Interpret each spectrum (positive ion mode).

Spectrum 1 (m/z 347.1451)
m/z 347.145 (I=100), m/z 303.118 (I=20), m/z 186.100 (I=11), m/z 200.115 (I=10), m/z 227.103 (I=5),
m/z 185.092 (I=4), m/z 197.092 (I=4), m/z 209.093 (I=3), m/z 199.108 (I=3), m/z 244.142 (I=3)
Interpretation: C14H22N2O8, [M+H]+: Porphyra-334 or an isomer (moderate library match). COC1=C(NC(C(=O)O)C(C)O)CC(O)(CO)CC1=NCC(=O)O. Belongs to Organic acids and derivatives > Carboxylic acids and derivatives. Observed at 158 s.
Assigned peaks: 185.092 C8H13N2O3+ (C6H10O5 lost); 197.092 C9H13N2O3+ (C5H10O5 lost); 199.108 C9H15N2O3+ (C5H8O5 lost); 209.093 C10H13N2O3+ (C4H10O5 lost); 227.103 C10H15N2O4+ (C4H8O4 lost); 303.118 C12H19N2O7+ (C2H4O lost); 347.145 precursor

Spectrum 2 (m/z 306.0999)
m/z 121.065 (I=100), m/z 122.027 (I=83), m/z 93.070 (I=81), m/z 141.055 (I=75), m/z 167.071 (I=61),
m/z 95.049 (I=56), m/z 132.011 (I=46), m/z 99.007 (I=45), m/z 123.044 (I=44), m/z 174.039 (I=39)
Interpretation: Likely formula C12H19NO6S ([M+H]+, ion C12H20NO6S+). Likely class: Carboxylic acids and derivatives. Observed at 182 s.
Assigned peaks: 93.070 C7H9+; 95.049 C6H7O+; 99.007 C4H3O3+; 121.065 C8H9O+ (C4H11NO5S lost); 122.027 C3H8NO2S+ (C9H12O4 lost); 123.044 C7H7O2+ (C5H13NO4S lost); 132.011 C4H6NO2S+ (C8H14O4 lost); 141.055 C7H9O3+ (C5H11NO3S lost); 167.071 C9H11O3+ (C3H9NO3S lost); 174.039 C6H8NO5+ (C6H12OS lost)

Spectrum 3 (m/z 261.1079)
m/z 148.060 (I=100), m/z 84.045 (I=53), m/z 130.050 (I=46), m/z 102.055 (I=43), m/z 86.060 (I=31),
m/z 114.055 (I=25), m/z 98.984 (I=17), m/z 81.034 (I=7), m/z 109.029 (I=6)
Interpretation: Likely formula C10H16N2O6 ([M+H]+, ion C10H17N2O6+). Likely class: Carboxylic acids and derivatives. Observed at 297 s.
Structure candidates for C10H16N2O6 [M+H]+, most likely first: 2-[[(2S)-2-acetamidopropanoyl]amino]pentanedioic acid, CC(=O)NC(C)C(=O)NC(CCC(=O)O)C(=O)O (in silico), p=20%; other, p=80%
Assigned peaks: 81.034 C5H5O+ (C5H12N2O5 lost); 84.045 C4H6NO+ (C6H11NO5 lost); 86.060 C4H8NO+ (C6H9NO5 lost); 102.055 C4H8NO2+ (C6H9NO4 lost); 109.029 C6H5O2+ (C4H12N2O4 lost); 114.055 C5H8NO2+ (C5H9NO4 lost); 130.050 C5H8NO3+ (C5H9NO3 lost); 148.060 C5H10NO4+ (C5H7NO2 lost)

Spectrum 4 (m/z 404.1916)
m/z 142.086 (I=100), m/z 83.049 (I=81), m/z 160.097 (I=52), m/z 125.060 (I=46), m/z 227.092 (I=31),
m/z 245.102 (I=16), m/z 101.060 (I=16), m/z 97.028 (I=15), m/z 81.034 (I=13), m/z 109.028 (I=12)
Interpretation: The ion is best explained as C18H30NO9+. Observed at 448 s.
Assigned peaks: 81.034 C5H5O+; 83.049 C5H7O+; 97.028 C5H5O2+; 101.060 C5H9O2+; 109.028 C6H5O2+; 125.060 C7H9O2+; 142.086 C7H12NO2+; 160.097 C7H14NO3+; 227.092 C11H15O5+ (C7H15NO4 lost); 245.102 C11H17O6+ (C7H13NO3 lost)

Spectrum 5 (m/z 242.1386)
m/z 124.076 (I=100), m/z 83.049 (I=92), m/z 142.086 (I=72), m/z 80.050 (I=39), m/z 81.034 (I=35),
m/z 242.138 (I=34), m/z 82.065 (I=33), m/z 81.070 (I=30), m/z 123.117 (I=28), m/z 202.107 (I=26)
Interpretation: The ion is C12H20NO4+. Likely class: Tropane alkaloids. Observed at 451 s.
Assigned peaks: 80.050 C5H6N+ (C7H14O4 lost); 81.034 C5H5O+ (C7H15NO3 lost); 81.070 C6H9+ (C6H11NO4 lost); 82.065 C5H8N+ (C7H12O4 lost); 83.049 C5H7O+ (C7H13NO3 lost); 123.117 C9H15+ (C3H5NO4 lost); 124.076 C7H10NO+ (C5H10O3 lost); 142.086 C7H12NO2+ (C5H8O2 lost); 202.107 C9H16NO4+ (C3H4 lost); 242.138 precursor

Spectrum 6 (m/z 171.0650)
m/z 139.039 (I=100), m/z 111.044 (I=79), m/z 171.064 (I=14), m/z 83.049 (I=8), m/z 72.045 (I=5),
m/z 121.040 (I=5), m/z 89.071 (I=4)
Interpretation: Likely formula C8H10O4 ([M+H]+, ion C8H11O4+). Observed at 453 s.
Assigned peaks: 83.049 C5H7O+ (C3H4O3 lost); 111.044 C6H7O2+ (C2H4O2 lost); 139.039 C7H7O3+ (CH4O lost); 171.064 precursor

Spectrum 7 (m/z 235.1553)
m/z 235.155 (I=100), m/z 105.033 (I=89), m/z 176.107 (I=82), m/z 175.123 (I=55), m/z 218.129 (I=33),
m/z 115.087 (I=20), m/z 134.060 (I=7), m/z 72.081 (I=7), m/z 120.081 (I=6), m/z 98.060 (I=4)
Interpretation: The ion is C12H19N4O+. Likely class: Benzene and substituted derivatives. Observed at 464 s.
Assigned peaks: 72.081 C4H10N+ (C8H9N3O lost); 98.060 C5H8NO+ (C7H11N3 lost); 105.033 C7H5O+ (C5H14N4 lost); 115.087 C5H11N2O+ (C7H8N2 lost); 120.081 C8H10N+ (C4H9N3O lost); 134.060 C8H8NO+ (C4H11N3 lost); 175.123 C11H15N2+ (CH4N2O lost); 176.107 C11H14NO+ (CH5N3 lost); 218.129 C12H16N3O+ (NH3 lost); 235.155 precursor

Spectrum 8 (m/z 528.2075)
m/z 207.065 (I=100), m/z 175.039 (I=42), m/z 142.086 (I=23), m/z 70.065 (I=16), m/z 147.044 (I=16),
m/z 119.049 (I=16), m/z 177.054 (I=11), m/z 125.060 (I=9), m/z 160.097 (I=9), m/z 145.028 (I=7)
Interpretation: The ion is C24H34NO12+. Observed at 467 s.
Assigned peaks: 70.065 C4H8N+; 119.049 C8H7O+; 125.060 C7H9O2+; 142.086 C7H12NO2+; 145.028 C9H5O2+; 147.044 C9H7O2+; 160.097 C7H14NO3+; 175.039 C10H7O3+; 177.054 C10H9O3+; 207.065 C11H11O4+

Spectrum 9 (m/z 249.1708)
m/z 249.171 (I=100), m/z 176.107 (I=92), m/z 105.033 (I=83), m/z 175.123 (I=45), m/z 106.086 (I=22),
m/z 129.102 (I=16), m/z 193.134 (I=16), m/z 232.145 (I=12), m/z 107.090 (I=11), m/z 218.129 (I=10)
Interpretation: Likely formula C13H20N4O ([M+H]+, ion C13H21N4O+). Likely class: Benzene and substituted derivatives. Observed at 471 s.
Assigned peaks: 105.033 C7H5O+ (C6H16N4 lost); 129.102 C6H13N2O+ (C7H8N2 lost); 175.123 C11H15N2+ (C2H6N2O lost); 176.107 C11H14NO+ (C2H7N3 lost); 193.134 C11H17N2O+ (C2H4N2 lost); 218.129 C12H16N3O+ (CH5N lost); 232.145 C13H18N3O+ (NH3 lost); 249.171 precursor

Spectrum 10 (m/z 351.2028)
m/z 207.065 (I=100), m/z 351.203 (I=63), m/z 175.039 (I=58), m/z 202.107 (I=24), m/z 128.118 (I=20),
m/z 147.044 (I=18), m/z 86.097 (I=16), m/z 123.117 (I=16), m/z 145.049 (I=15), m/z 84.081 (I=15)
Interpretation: Likely formula C17H26N4O4 ([M+H]+, ion C17H27N4O4+). Likely class: Cinnamic acids and derivatives. Observed at 477 s.
Structure candidates for C17H26N4O4 [M+H]+, most likely first: COc1cc(C=CC(=O)NCCCCCN=C(N)N)cc(OC)c1O (in silico), p=11%; other, p=89%
Assigned peaks: 84.081 C5H10N+; 86.097 C5H12N+; 123.117 C9H15+; 128.118 C6H14N3+; 145.049 C6H9O4+; 147.044 C9H7O2+; 175.039 C10H7O3+ (C7H20N4O lost); 202.107 C9H16NO4+ (C8H11N3 lost); 207.065 C11H11O4+ (C6H16N4 lost); 351.203 precursor

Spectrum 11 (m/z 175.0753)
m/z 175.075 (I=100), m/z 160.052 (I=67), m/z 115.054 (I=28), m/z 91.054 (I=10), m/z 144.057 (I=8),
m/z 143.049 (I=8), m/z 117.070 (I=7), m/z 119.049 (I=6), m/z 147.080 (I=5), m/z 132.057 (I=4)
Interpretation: The ion is C11H11O2+. Observed at 487 s.
Assigned peaks: 91.054 C7H7+ (C4H4O2 lost); 115.054 C9H7+ (C2H4O2 lost); 117.070 C9H9+ (C2H2O2 lost); 119.049 C8H7O+ (C3H4O lost); 143.049 C10H7O+ (CH4O lost); 144.057 C10H8O+•; 147.080 C10H11O+ (CO lost); 160.052 C10H8O2+•; 175.075 precursor

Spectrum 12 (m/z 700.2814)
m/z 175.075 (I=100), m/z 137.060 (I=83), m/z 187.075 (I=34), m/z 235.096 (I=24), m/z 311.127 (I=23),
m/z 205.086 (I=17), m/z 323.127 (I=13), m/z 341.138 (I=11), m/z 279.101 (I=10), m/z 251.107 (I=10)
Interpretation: C32H42O16, seen as [M+NH4]+. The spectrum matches Pinoresinol diglucoside, COc1cc(C2OCC3C(c4ccc(OC5OC(CO)C(O)C(O)C5O)c(OC)c4)OCC23)ccc1OC1OC(CO)C(O)C(O)C1O (MSI level 2). No standard was run, so an isomer is possible. Class: Lignans, neolignans and related compounds > Lignan glycosides. Observed at 488 s.
Assigned peaks: 137.060 C8H9O2+; 175.075 C11H11O2+; 187.075 C12H11O2+; 205.086 C12H13O3+; 235.096 C13H15O4+; 311.127 C19H19O4+; 323.127 C20H19O4+; 341.138 C20H21O5+

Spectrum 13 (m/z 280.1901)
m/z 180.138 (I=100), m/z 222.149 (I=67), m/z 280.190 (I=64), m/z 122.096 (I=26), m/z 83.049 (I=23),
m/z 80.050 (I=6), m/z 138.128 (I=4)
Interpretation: The ion is C16H26NO3+. Observed at 490 s.
Assigned peaks: 80.050 C5H6N+; 83.049 C5H7O+ (C11H19NO2 lost); 122.096 C8H12N+ (C8H14O3 lost); 180.138 C11H18NO+ (C5H8O2 lost); 222.149 C13H20NO2+ (C3H6O lost); 280.190 precursor

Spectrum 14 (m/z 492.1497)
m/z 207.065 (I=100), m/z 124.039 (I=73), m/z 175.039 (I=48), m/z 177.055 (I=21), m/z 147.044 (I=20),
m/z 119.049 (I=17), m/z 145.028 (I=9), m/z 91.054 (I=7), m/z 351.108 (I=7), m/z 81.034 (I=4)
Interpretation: Likely formula C23H25NO11 ([M+H]+, ion C23H26NO11+). Likely class: Cinnamic acids and derivatives. Observed at 491 s.
Structure candidates for C23H25NO11 [M+H]+, most likely first: COc1cc(C=CC(=O)OCC2OC(OC(=O)c3cccnc3)C(O)C(O)C2O)cc(OC)c1O (in silico), p=21%; other, p=79%
Assigned peaks: 81.034 C5H5O+; 91.054 C7H7+; 119.049 C8H7O+; 124.039 C6H6NO2+; 145.028 C9H5O2+; 147.044 C9H7O2+; 175.039 C10H7O3+; 177.055 C10H9O3+; 207.065 C11H11O4+; 351.108 C17H19O8+ (C6H7NO3 lost)

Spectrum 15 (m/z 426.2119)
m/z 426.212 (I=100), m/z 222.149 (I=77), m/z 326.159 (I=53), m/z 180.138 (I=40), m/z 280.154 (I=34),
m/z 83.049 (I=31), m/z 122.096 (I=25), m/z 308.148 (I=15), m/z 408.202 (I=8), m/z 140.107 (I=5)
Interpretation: Likely formula C21H31NO8 ([M+H]+, ion C21H32NO8+). Observed at 491 s.
Assigned peaks: 83.049 C5H7O+; 122.096 C8H12N+; 140.107 C8H14NO+; 180.138 C11H18NO+; 222.149 C13H20NO2+; 280.154 C15H22NO4+ (C6H10O4 lost); 308.148 C16H22NO5+ (C5H10O3 lost); 326.159 C16H24NO6+ (C5H8O2 lost); 408.202 C21H30NO7+ (H2O lost); 426.212 precursor

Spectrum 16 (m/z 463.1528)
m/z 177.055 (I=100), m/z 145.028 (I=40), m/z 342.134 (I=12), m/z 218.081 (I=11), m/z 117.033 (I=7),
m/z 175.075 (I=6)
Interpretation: Likely formula C22H26N2O7S ([M+H]+, ion C22H27N2O7S+). Observed at 500 s.
Structure candidates for C22H26N2O7S [M+H]+, most likely first: COc1cc(C=CC(=O)NCC(SCC(N)C(=O)O)c2ccc(O)c(OC)c2)ccc1O (in silico), p=14%; other, p=86%
Assigned peaks: 117.033 C8H5O+; 145.028 C9H5O2+; 175.075 C11H11O2+; 177.055 C10H9O3+; 218.081 C12H12NO3+; 342.134 C19H20NO5+ (C3H7NO2S lost)

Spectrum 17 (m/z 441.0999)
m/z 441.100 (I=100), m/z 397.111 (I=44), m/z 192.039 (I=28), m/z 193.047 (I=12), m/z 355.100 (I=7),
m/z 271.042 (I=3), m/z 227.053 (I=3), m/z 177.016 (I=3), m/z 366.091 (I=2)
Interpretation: Likely formula C17H22O12 ([M+Na]+, ion C17H22NaO12+). Likely class: Organooxygen compounds. Observed at 502 s.
Structure candidates for C17H22O12 [M+Na]+, most likely first: COc1cc(O)cc(OC)c1OC1OC(COC(=O)CC(=O)O)C(O)C(O)C1O (in silico), p=13%; COc1cc(OC2OC(COC(=O)CC(=O)O)C(O)C(O)C2O)cc(OC)c1O (in silico), p=11%; other, p=76%
Assigned peaks: 177.016 C7H6NaO4+; 192.039 C8H9NaO4+•; 193.047 C8H10NaO4+; 227.053 C8H12NaO6+; 271.042 C9H12NaO8+ (C8H10O4 lost); 355.100 C14H20NaO9+ (C3H2O3 lost); 397.111 C16H22NaO10+ (CO2 lost); 441.100 precursor

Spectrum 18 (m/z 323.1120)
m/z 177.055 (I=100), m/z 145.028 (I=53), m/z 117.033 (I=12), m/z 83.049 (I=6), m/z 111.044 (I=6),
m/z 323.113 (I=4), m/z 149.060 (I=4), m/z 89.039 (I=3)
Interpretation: The ion is C16H19O7+. Likely class: Cinnamic acids and derivatives. Observed at 503 s.
Assigned peaks: 83.049 C5H7O+; 111.044 C6H7O2+; 117.033 C8H5O+; 145.028 C9H5O2+ (C7H14O5 lost); 177.055 C10H9O3+ (C6H10O4 lost); 323.113 precursor

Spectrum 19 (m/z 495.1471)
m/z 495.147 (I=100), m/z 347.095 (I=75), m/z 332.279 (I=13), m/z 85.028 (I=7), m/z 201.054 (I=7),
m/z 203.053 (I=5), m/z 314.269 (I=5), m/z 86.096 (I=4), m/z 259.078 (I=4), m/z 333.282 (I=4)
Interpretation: The ion is C21H28NaO12+. Observed at 508 s.
Assigned peaks: 85.028 C4H5O2+; 201.054 C12H9O3+; 203.053 C6H12NaO6+; 259.078 C9H16NaO7+; 347.095 C12H20NaO10+ (C9H8O2 lost); 495.147 precursor

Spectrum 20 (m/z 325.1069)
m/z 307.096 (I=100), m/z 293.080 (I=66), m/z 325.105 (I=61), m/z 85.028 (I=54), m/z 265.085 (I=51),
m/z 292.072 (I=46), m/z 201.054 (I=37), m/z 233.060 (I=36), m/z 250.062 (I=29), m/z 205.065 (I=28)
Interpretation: The ion is C19H17O5+. Observed at 525 s.
Assigned peaks: 85.028 C4H5O2+; 201.054 C12H9O3+ (C7H8O2 lost); 205.065 C15H9O+ (C4H8O4 lost); 233.060 C16H9O2+ (C3H8O3 lost); 250.062 C16H10O3+•; 265.085 C17H13O3+ (C2H4O2 lost); 292.072 C18H12O4+•; 293.080 C18H13O4+ (CH4O lost); 307.096 C19H15O4+ (H2O lost); 325.105 precursor

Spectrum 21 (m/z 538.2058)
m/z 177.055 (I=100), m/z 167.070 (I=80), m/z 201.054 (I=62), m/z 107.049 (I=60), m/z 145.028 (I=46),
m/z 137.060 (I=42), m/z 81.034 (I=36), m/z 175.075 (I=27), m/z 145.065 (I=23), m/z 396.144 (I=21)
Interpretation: Likely formula C29H31NO9 ([M+H]+, ion C29H32NO9+). Observed at 528 s.
Assigned peaks: 81.034 C5H5O+; 107.049 C7H7O+; 137.060 C8H9O2+; 145.028 C9H5O2+; 145.065 C10H9O+; 167.070 C9H11O3+; 175.075 C11H11O2+; 177.055 C10H9O3+; 201.054 C12H9O3+; 396.144 C22H22NO6+ (C7H10O3 lost)

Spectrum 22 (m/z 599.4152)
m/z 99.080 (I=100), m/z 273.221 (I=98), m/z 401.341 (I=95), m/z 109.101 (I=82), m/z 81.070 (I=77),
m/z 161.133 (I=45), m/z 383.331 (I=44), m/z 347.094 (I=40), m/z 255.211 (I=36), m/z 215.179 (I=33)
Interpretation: Likely formula C33H58O9 ([M+H]+, ion C33H59O9+). Likely class: Steroids and steroid derivatives. Observed at 529 s.
Structure candidates for C33H58O9 [M+H]+, most likely first: CC(CCC(O)C(C)C1C(O)CC2C3CCC4CC(O)CCC4(C)C3CCC21C)COC1OC(CO)C(O)C(O)C1O (in silico), p=12%; other, p=88%
Assigned peaks: 81.070 C6H9+; 99.080 C6H11O+; 109.101 C8H13+; 161.133 C12H17+; 215.179 C16H23+; 255.211 C19H27+; 273.221 C19H29O+; 401.341 C27H45O2+ (C6H14O7 lost)

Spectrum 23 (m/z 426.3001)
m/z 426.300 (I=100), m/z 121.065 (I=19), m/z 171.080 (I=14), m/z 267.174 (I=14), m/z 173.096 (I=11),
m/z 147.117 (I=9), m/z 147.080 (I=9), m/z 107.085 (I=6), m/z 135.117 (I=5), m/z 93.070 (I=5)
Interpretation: The ion is C27H40NO3+. Observed at 531 s.
Assigned peaks: 93.070 C7H9+; 107.085 C8H11+; 121.065 C8H9O+; 135.117 C10H15+; 147.080 C10H11O+; 147.117 C11H15+; 171.080 C12H11O+; 173.096 C12H13O+; 267.174 C19H23O+ (C8H17NO2 lost); 426.300 precursor

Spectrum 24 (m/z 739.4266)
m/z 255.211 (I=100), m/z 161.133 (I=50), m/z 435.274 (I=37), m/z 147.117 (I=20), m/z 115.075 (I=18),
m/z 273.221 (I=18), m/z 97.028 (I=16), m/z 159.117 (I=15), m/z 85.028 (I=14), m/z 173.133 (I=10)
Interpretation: The ion is C39H63O13+. Observed at 538 s.
Assigned peaks: 85.028 C4H5O2+; 97.028 C5H5O2+; 115.075 C6H11O2+; 147.117 C11H15+; 159.117 C12H15+; 161.133 C12H17+; 173.133 C13H17+; 255.211 C19H27+; 273.221 C19H29O+; 435.274 C25H39O6+

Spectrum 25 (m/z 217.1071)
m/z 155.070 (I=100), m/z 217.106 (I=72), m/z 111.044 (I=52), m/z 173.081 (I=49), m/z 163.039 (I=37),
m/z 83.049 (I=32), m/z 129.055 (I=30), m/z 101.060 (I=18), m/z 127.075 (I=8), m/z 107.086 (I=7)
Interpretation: Tentative composition C10H17O5+. Observed at 538 s.
Assigned peaks: 83.049 C5H7O+ (C5H10O4 lost); 101.060 C5H9O2+ (C5H8O3 lost); 107.086 C8H11+ (C2H6O5 lost); 111.044 C6H7O2+ (C4H10O3 lost); 127.075 C7H11O2+ (C3H6O3 lost); 129.055 C6H9O3+ (C4H8O2 lost); 155.070 C8H11O3+ (C2H6O2 lost); 173.081 C8H13O4+ (C2H4O lost); 217.106 precursor

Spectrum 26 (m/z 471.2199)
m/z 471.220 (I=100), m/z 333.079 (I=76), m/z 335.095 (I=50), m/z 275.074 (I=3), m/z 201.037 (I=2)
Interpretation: Likely formula C21H36O10 ([M+Na]+, ion C21H36NaO10+). Observed at 546 s.
Structure candidates for C21H36O10 [M+Na]+, most likely first: CC(C)=CCCC(C)=CCOC1OC(COC2OC(CO)C(O)C2O)C(O)C(O)C1O, p=9%; Linalyl beta-vicianoside, C=CC(C)(CCC=C(C)C)OC1OC(COC2OCC(O)C(O)C2O)C(O)C(O)C1O, p=6%; C=CC(C)(CCC=C(C)C)OC1OC(COC2OC(CO)C(O)C2O)C(O)C(O)C1O, p=5%; C=CC(C)(CCC=C(C)C)OC1OC(COC2OCC(O)(CO)C2O)C(O)C(O)C1O, p=4%; other, p=76%
Assigned peaks: 275.074 C9H16NaO8+ (C12H20O2 lost); 333.079 C11H18NaO10+ (C10H18 lost); 335.095 C11H20NaO10+ (C10H16 lost); 471.220 precursor

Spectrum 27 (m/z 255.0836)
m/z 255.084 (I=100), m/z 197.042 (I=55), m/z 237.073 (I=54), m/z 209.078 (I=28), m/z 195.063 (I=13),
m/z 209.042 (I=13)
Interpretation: Likely formula C10H16O6 ([M+Na]+, ion C10H16NaO6+). Observed at 551 s.
Assigned peaks: 195.063 C8H12NaO4+ (C2H4O2 lost); 197.042 C7H10NaO5+ (C3H6O lost); 209.042 C8H10NaO5+ (C2H6O lost); 209.078 C9H14NaO4+ (CH2O2 lost); 237.073 C10H14NaO5+ (H2O lost); 255.084 precursor

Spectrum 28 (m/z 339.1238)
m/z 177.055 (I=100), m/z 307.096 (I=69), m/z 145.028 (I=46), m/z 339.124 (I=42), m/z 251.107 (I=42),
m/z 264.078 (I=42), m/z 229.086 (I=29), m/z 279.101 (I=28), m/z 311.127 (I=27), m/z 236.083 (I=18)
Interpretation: The ion is C20H19O5+. Observed at 556 s.
Assigned peaks: 145.028 C9H5O2+ (C11H14O3 lost); 177.055 C10H9O3+ (C10H10O2 lost); 229.086 C14H13O3+ (C6H6O2 lost); 236.083 C16H12O2+•; 251.107 C17H15O2+ (C3H4O3 lost); 264.078 C17H12O3+•; 279.101 C18H15O3+ (C2H4O2 lost); 307.096 C19H15O4+ (CH4O lost); 311.127 C19H19O4+ (CO lost); 339.124 precursor

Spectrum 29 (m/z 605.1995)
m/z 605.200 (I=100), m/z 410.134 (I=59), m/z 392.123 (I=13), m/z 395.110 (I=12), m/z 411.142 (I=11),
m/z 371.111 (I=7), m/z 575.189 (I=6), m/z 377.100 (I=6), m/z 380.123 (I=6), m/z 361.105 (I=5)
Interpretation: Likely formula C31H34O11 ([M+Na]+, ion C31H34NaO11+). Likely class: 2-arylbenzofuran flavonoids. Observed at 567 s.
Structure candidates for C31H34O11 [M+Na]+, most likely first: COc1cc(C(=O)C(CO)Oc2c(OC)cc(C3Oc4c(OC)cc(C=CCO)cc4C3CO)cc2OC)ccc1O (in silico), p=18%; other, p=82%
Assigned peaks: 361.105 C20H18NaO5+; 392.123 C21H21NaO6+•; 395.110 C20H20NaO7+; 410.134 C21H23NaO7+•; 575.189 C30H32NaO10+ (CH2O lost); 605.200 precursor

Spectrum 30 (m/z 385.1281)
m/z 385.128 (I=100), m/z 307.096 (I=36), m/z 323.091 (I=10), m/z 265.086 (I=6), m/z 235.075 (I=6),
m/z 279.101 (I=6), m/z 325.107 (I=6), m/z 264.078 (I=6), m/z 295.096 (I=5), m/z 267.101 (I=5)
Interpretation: The ion is C21H21O7+. Observed at 576 s.
Assigned peaks: 235.075 C16H11O2+ (C5H10O5 lost); 264.078 C17H12O3+•; 265.086 C17H13O3+ (C4H8O4 lost); 267.101 C17H15O3+ (C4H6O4 lost); 279.101 C18H15O3+ (C3H6O4 lost); 295.096 C18H15O4+ (C3H6O3 lost); 307.096 C19H15O4+ (C2H6O3 lost); 323.091 C19H15O5+ (C2H6O2 lost); 325.107 C19H17O5+ (C2H4O2 lost); 385.128 precursor

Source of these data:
Organism or sample type: Solanum lycopersicum
Acquired on: Q Exactive
Run details: material: Seedling; method: Scherzo column, positive ESI, Q Exactive; extract: methanol-water (1:1); time: 3 days post planting
Study: Tomato Endophyte Positive Mode
Keywords: Tomato, Endophyte
